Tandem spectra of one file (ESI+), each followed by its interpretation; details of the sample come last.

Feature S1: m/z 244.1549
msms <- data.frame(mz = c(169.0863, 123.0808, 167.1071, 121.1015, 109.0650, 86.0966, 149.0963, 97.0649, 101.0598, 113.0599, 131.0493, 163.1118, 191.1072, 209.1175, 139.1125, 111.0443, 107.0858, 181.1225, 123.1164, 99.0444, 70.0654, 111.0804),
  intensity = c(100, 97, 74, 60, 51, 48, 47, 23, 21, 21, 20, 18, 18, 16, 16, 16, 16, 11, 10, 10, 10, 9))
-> Not annotated. Retention 2.9 min.

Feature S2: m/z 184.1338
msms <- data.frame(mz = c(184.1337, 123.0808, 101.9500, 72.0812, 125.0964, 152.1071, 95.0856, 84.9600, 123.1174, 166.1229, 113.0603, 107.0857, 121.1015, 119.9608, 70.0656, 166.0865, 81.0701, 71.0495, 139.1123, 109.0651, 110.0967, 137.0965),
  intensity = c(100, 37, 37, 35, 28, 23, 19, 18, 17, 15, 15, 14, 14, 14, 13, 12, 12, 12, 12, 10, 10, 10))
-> Composition C10H18NO2+; not identified further. Confidence 1.00. Retention 2.9 min.

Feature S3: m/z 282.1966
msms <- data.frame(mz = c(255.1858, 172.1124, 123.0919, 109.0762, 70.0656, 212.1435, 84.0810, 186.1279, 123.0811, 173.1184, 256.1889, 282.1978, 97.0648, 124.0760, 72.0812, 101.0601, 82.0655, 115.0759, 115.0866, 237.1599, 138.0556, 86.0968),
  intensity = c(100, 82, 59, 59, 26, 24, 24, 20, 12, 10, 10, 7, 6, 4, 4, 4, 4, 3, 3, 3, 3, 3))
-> Peaks explained: 255.1858 C17H23N2+, 172.1124 C12H14N+, 123.0919 C7H11N2+, 109.0762 C6H9N2+. Composition C18H24N3+; not identified further. Confidence 0.96. Retention 2.9 min.

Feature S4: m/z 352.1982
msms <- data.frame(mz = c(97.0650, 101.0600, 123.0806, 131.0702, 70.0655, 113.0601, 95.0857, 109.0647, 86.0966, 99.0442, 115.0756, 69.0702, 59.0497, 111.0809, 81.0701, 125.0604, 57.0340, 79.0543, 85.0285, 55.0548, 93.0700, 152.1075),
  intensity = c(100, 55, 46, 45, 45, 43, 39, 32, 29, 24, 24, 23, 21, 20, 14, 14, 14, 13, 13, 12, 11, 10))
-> Assigned ions: 131.0702 C6H11O3+, 123.0806 C8H11O+, 113.0601 C6H9O2+, 101.0600 C5H9O2+, 97.0650 C6H9O+, 95.0857 C7H11+. Composition C15H30NO8+; not identified further. Confidence 0.95. Retention 2.9 min.

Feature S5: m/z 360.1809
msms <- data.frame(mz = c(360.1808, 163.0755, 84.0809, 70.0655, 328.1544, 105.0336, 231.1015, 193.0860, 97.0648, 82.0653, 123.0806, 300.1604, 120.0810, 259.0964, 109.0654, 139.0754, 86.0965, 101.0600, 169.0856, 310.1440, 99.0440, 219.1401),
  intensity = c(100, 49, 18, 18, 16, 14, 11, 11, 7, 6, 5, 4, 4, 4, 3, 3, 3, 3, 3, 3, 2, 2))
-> Composition C20H26NO5+; not identified further. Confidence 0.98. Retention 2.9 min.

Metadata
Organism or sample type: Homo sapiens
MS platform: Q Exactive
Preparation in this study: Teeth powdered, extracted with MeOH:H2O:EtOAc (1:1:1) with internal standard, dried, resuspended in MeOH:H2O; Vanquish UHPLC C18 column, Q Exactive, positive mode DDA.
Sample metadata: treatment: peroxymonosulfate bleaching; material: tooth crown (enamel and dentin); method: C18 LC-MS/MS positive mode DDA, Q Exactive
Dataset: phase 3 300 human teeth samples
